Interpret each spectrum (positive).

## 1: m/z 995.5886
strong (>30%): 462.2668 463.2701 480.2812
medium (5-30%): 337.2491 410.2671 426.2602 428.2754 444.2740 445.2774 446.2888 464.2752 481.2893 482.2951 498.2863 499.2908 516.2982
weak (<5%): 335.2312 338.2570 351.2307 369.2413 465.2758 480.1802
Unassigned. tR 246 s.

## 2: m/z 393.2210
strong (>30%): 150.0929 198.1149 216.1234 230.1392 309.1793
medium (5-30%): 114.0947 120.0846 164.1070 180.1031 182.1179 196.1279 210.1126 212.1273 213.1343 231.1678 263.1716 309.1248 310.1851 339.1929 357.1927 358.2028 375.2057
Ion C17H33N2O8+, likely [M+H]+ of C17H32N2O8; structure open. Likely class: Carboxylic acids and derivatives. tR 61 s.
Peak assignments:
150.0929 = C9H12NO+
164.1070 = C10H14NO+
180.1031 = C10H14NO2+
182.1179 = C10H16NO2+
210.1126 = C11H16NO3+
212.1273 = C11H18NO3+
216.1234 = C10H18NO4+
230.1392 = C11H20NO4+
309.1793 = C16H25N2O4+ (loss of CH8O4)
339.1929 = C17H27N2O5+ (loss of 3 H2O)

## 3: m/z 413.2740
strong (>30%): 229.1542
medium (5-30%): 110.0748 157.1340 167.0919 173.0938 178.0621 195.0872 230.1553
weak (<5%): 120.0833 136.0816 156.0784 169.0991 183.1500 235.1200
Ion C20H37N4O5+, likely [M+H]+ of C20H36N4O5; structure open. Likely class: Polypeptides. tR 200 s.
Peak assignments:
157.1340 = C8H17N2O+
173.0938 = C7H13N2O3+
178.0621 = C8H8N3O2+
195.0872 = C8H11N4O2+
229.1542 = C11H21N2O3+

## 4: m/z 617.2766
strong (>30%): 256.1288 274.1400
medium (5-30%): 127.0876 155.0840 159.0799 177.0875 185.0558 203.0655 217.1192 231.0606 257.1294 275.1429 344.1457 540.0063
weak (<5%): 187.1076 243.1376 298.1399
Ion C25H41N6O12+, likely [M+H]+ of C25H40N6O12; structure open. Likely class: Polypeptides. tR 149 s.
Peak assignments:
127.0876 = C6H11N2O+
155.0840 = C12H11+
159.0799 = C11H11O+
256.1288 = C11H18N3O4+
274.1400 = C11H20N3O5+

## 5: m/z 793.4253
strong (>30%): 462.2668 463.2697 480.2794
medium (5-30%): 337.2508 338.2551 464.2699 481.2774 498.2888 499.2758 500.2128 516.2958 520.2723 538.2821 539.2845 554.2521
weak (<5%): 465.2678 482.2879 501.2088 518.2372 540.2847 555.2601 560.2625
Unassigned. tR 251 s.

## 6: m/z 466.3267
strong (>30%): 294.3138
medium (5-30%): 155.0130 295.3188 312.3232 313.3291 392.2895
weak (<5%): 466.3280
Ion C23H49NO6P+, likely [M+H]+ of C23H48NO6P; structure open. Likely class: Glycerophospholipids. tR 396 s.
Possible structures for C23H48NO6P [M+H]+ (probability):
CCCCCCCCC=CCCCCCCCCNCCOP(=O)(O)OCC(O)CO (in silico), p=0.09
other, p=0.91
Peak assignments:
294.3138 = C20H40N+
312.3232 = C20H42NO+
392.2895 = C20H43NO4P+ (loss of C3H6O2)
466.3280 = C23H49NO6P+ (precursor)

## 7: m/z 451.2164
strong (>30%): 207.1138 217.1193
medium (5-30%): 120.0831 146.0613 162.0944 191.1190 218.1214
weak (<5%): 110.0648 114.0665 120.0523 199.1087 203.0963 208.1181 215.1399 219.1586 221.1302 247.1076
Composition C21H31N4O7+; not identified further. Likely class: Polypeptides. tR 140 s.
Peak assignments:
146.0613 = C9H8NO+
191.1190 = C11H15N2O+
199.1087 = C9H15N2O3+
207.1138 = C11H15N2O2+
215.1399 = C10H19N2O3+
217.1193 = C9H17N2O4+

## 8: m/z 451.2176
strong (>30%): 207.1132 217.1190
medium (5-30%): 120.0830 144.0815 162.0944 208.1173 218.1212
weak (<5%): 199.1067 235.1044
Composition C21H31N4O7+; not identified further. Likely class: Polypeptides. tR 145 s.
Peak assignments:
144.0815 = C10H10N+
207.1132 = C11H15N2O2+
217.1190 = C9H17N2O4+

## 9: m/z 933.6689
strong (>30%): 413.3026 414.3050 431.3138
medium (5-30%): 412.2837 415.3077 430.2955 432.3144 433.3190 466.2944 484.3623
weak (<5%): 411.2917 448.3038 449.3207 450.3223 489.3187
Composition C54H93O12+; not identified further. Likely class: Steroids and steroid derivatives. tR 310 s.
Possible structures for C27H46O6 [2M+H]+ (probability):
CC(CCC(O)C(C)C(=O)O)C1CCC2C3C(O)CC4CC(O)CCC4(C)C3CC(O)C12C, p=0.30
CC(CCCC(C)(O)C(=O)O)C1CCC2C3C(O)CC4CC(O)CCC4(C)C3CC(O)C12C, p=0.08
CC(CCCC(CO)C(=O)O)C1CCC2C3C(O)CC4CC(O)CCC4(C)C3CC(O)C12C, p=0.06
CC(CCCC(C)C1C(O)CC2C3C(O)CC4CC(O)CCC4(C)C3CC(O)C21C)C(=O)O, p=0.04
other, p=0.52
Peak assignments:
413.3026 = C27H41O3+
431.3138 = C27H43O4+

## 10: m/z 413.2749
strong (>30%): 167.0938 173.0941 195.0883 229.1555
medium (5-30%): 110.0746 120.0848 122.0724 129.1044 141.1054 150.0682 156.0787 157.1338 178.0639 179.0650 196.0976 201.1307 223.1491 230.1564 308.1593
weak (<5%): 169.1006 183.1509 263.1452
Ion C20H37N4O5+, likely [M+H]+ of C20H36N4O5; structure open. Likely class: Polypeptides. tR 201 s.
Peak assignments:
122.0724 = C6H8N3+
157.1338 = C8H17N2O+
167.0938 = C7H11N4O+
173.0941 = C7H13N2O3+
178.0639 = C13H8N+
183.1509 = C10H19N2O+
195.0883 = C8H11N4O2+
196.0976 = C10H14NO3+
223.1491 = C17H19+
229.1555 = C11H21N2O3+

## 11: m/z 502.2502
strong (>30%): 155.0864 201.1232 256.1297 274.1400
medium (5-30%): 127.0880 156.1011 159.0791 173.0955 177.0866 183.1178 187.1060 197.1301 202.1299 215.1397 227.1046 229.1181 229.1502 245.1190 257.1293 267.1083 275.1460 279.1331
Ion C21H36N5O9+, likely [M+H]+ of C21H35N5O9; structure open. Likely class: Polypeptides. tR 133 s.
Possible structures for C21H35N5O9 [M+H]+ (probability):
CC(C)CC(NC(=O)C(N)CC(=O)O)C(=O)N1CCCC1C(=O)NCC(=O)NC(C(=O)O)C(C)O (in silico), p=0.07
CCC(C)C(NC(=O)C(N)CC(=O)O)C(=O)N1CCCC1C(=O)NCC(=O)NC(C(=O)O)C(C)O (in silico), p=0.04
other, p=0.89
Peak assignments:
127.0880 = C6H11N2O+
155.0864 = C12H11+
156.1011 = C8H14NO2+
173.0955 = C12H13O+
177.0866 = C6H13N2O4+
183.1178 = C14H15+
197.1301 = C10H17N2O2+
201.1232 = C9H17N2O3+
202.1299 = C7H16N5O2+
215.1397 = C10H19N2O3+
229.1181 = C10H17N2O4+
245.1190 = C15H17O3+
256.1297 = C11H18N3O4+
257.1293 = C15H17N2O2+
274.1400 = C11H20N3O5+

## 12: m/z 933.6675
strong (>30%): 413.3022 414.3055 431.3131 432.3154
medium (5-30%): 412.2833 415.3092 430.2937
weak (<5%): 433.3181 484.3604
Composition C54H93O12+; not identified further. Likely class: Steroids and steroid derivatives. tR 315 s.
Possible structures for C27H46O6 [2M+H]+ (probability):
CC(CCC(O)C(C)C(=O)O)C1CCC2C3C(O)CC4CC(O)CCC4(C)C3CC(O)C12C, p=0.30
CC(CCCC(C)(O)C(=O)O)C1CCC2C3C(O)CC4CC(O)CCC4(C)C3CC(O)C12C, p=0.08
CC(CCCC(CO)C(=O)O)C1CCC2C3C(O)CC4CC(O)CCC4(C)C3CC(O)C12C, p=0.06
CC(CCCC(C)C1C(O)CC2C3C(O)CC4CC(O)CCC4(C)C3CC(O)C21C)C(=O)O, p=0.04
other, p=0.52
Peak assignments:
413.3022 = C27H41O3+
431.3131 = C27H43O4+

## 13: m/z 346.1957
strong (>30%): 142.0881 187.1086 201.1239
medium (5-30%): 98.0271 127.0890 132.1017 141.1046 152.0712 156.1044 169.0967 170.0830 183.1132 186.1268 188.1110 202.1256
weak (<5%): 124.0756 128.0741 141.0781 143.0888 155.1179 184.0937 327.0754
Ion C15H28N3O6+, likely [M+H]+ of C15H27N3O6; structure open. tR 130 s.
Peak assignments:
124.0756 = C7H10NO+
132.1017 = C6H14NO2+
142.0881 = C7H12NO2+
152.0712 = C8H10NO2+
155.1179 = C8H15N2O+
169.0967 = C8H13N2O2+
170.0830 = C8H12NO3+
183.1132 = C9H15N2O2+
184.0937 = C4H14N3O5+
186.1268 = C13H16N+
187.1086 = C8H15N2O3+
201.1239 = C9H17N2O3+

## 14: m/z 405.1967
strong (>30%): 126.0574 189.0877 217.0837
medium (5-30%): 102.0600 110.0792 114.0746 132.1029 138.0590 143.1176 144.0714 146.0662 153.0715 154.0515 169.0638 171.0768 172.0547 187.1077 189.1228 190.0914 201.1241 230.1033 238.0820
Ion C16H29N4O8+, likely [M+H]+ of C16H28N4O8; structure open. Likely class: Polypeptides. tR 84 s.
Possible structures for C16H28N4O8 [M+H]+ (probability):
CC(C)CC(NC(=O)CNC(=O)C(CCC(=O)O)NC(=O)C(N)CO)C(=O)O (in silico), p=0.07
CCC(C)C(NC(=O)CNC(=O)C(CCC(=O)O)NC(=O)C(N)CO)C(=O)O (in silico), p=0.03
other, p=0.90
Peak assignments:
132.1029 = C6H14NO2+
143.1176 = C7H15N2O+
153.0715 = C12H9+
154.0515 = C7H8NO3+
171.0768 = C7H11N2O3+
187.1077 = C8H15N2O3+
189.0877 = C7H13N2O4+
189.1228 = C8H17N2O3+
201.1241 = C9H17N2O3+
230.1033 = C10H16NO5+

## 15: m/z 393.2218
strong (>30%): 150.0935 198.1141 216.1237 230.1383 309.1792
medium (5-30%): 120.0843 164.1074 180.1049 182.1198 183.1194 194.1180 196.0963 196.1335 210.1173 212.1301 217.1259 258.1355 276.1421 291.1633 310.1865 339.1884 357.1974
Ion C17H33N2O8+, likely [M+H]+ of C17H32N2O8; structure open. Likely class: Carboxylic acids and derivatives. tR 63 s.
Peak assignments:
164.1074 = C10H14NO+
182.1198 = C10H16NO2+
194.1180 = C11H16NO2+
196.0963 = C10H14NO3+
196.1335 = C11H18NO2+
198.1141 = C10H16NO3+
212.1301 = C11H18NO3+
216.1237 = C10H18NO4+
230.1383 = C11H20NO4+
258.1355 = C12H20NO5+
276.1421 = C12H22NO6+
309.1792 = C16H25N2O4+ (loss of CH8O4)
310.1865 = C13H28NO7+ (loss of C4H5NO)

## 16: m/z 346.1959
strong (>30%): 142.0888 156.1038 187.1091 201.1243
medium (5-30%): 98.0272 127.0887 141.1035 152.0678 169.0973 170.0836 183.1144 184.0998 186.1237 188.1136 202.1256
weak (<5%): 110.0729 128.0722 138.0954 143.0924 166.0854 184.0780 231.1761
Ion C15H28N3O6+, likely [M+H]+ of C15H27N3O6; structure open. tR 145 s.
Peak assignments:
127.0887 = C6H11N2O+
141.1035 = C7H13N2O+
152.0678 = C3H10N3O4+
156.1038 = C8H14NO2+
166.0854 = C9H12NO2+
169.0973 = C8H13N2O2+
183.1144 = C9H15N2O2+
186.1237 = C8H16N3O2+
187.1091 = C8H15N2O3+
201.1243 = C9H17N2O3+

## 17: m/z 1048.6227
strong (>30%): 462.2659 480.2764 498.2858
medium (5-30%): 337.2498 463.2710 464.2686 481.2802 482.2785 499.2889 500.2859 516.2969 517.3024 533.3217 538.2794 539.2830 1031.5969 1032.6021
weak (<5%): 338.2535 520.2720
Composition C52H94N3O14S2+; not identified further. This ion alone may not settle the call. tR 251 s.
Peak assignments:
1031.5969 = C52H91N2O14S2+ (loss of NH3)

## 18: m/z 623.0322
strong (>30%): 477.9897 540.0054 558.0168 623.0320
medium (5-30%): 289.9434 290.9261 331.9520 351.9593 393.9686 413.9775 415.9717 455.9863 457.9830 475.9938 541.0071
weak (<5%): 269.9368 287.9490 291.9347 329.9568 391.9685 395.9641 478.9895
No annotation. tR 109 s.

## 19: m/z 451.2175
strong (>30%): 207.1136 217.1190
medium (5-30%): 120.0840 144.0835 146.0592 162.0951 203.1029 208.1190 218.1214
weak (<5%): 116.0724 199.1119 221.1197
Composition C21H31N4O7+; not identified further. Likely class: Polypeptides. tR 144 s.
Peak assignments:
146.0592 = C9H8NO+
203.1029 = C8H15N2O4+
207.1136 = C11H15N2O2+
217.1190 = C9H17N2O4+

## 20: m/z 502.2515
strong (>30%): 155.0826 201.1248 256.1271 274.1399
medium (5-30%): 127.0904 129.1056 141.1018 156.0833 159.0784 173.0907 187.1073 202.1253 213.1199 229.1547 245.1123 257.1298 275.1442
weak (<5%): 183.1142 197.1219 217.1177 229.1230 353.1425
Ion C21H36N5O9+, likely [M+H]+ of C21H35N5O9; structure open. Likely class: Polypeptides. tR 135 s.
Possible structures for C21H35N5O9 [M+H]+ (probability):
CC(C)CC(NC(=O)C(N)CC(=O)O)C(=O)N1CCCC1C(=O)NCC(=O)NC(C(=O)O)C(C)O (in silico), p=0.07
CCC(C)C(NC(=O)C(N)CC(=O)O)C(=O)N1CCCC1C(=O)NCC(=O)NC(C(=O)O)C(C)O (in silico), p=0.04
other, p=0.89
Peak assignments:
141.1018 = C7H13N2O+
155.0826 = C7H11N2O2+
159.0784 = C6H11N2O3+
183.1142 = C9H15N2O2+
187.1073 = C8H15N2O3+
201.1248 = C9H17N2O3+
213.1199 = C5H17N4O5+
217.1177 = C9H17N2O4+
229.1230 = C15H17O2+
229.1547 = C11H21N2O3+
274.1399 = C11H20N3O5+

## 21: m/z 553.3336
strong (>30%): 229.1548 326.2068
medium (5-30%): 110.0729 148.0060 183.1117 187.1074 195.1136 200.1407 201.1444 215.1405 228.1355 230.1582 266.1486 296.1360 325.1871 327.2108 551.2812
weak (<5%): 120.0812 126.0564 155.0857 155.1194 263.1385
Ion C26H45N6O7+, likely [M+H]+ of C26H44N6O7; structure open. Likely class: Polypeptides. tR 217 s.
Possible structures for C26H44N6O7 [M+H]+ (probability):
CCC(C)C(NC(=O)C(N)CC(N)=O)C(=O)N1CCCC1C(=O)N1CCCC1C(=O)NC(CC(C)C)C(=O)O, p=0.30
CCC(C)C(NC(=O)C1CCCN1C(=O)C1CCCN1C(=O)C(NC(=O)C(N)CC(N)=O)C(C)CC)C(=O)O (in silico), p=0.08
other, p=0.62
Peak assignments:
120.0812 = C8H10N+
126.0564 = C6H8NO2+
155.0857 = C12H11+
155.1194 = C8H15N2O+
187.1074 = C8H15N2O3+
195.1136 = C10H15N2O2+
200.1407 = C9H18N3O2+
215.1405 = C10H19N2O3+
228.1355 = C10H18N3O3+
229.1548 = C11H21N2O3+
296.1360 = C12H18N5O4+

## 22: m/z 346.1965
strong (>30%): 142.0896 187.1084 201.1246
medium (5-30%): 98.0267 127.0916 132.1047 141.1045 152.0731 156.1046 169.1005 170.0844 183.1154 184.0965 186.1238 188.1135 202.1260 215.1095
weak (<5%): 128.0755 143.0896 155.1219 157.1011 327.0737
Ion C15H28N3O6+, likely [M+H]+ of C15H27N3O6; structure open. tR 128 s.
Peak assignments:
169.1005 = C13H13+
183.1154 = C14H15+
184.0965 = C9H14NO3+
186.1238 = C8H16N3O2+
187.1084 = C8H15N2O3+
201.1246 = C9H17N2O3+
215.1095 = C14H15O2+

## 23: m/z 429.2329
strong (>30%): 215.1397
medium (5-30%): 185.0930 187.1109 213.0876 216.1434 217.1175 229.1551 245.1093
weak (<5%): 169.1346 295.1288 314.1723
Ion C19H33N4O7+, likely [M+H]+ of C19H32N4O7; structure open. Likely class: Polypeptides. tR 107 s.
Possible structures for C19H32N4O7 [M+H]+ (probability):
CC(C)C(N)C(=O)NC(CC(=O)O)C(=O)N1CCCC1C(=O)NC(C(=O)O)C(C)C (in silico), p=0.16
other, p=0.84
Peak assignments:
169.1346 = C9H17N2O+
185.0930 = C8H13N2O3+
187.1109 = C13H15O+
213.0876 = C9H13N2O4+
215.1397 = C10H19N2O3+
217.1175 = C9H17N2O4+
229.1551 = C11H21N2O3+
245.1093 = C5H17N4O7+
314.1723 = C14H24N3O5+

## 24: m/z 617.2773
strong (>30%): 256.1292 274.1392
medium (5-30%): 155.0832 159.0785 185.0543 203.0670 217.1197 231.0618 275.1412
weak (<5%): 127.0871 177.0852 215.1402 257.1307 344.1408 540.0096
Ion C25H41N6O12+, likely [M+H]+ of C25H40N6O12; structure open. Likely class: Polypeptides. tR 150 s.
Peak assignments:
155.0832 = C7H11N2O2+
159.0785 = C6H11N2O3+
256.1292 = C11H18N3O4+
344.1408 = C9H22N5O9+

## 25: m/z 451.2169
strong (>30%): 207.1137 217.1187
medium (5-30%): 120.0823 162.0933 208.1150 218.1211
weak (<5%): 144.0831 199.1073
Composition C21H31N4O7+; not identified further. Likely class: Polypeptides. tR 150 s.
Peak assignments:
120.0823 = C8H10N+
162.0933 = C10H12NO+
207.1137 = C11H15N2O2+
217.1187 = C9H17N2O4+

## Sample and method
Source given for the study: animalia
Acquired on: maXis
Preparation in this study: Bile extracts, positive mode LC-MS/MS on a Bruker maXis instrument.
Method: positive mode LC-MS/MS, maXis
Material: bile
Study: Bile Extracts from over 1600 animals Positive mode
Keywords: Bile Acids, Animals, Bile Salts
Repository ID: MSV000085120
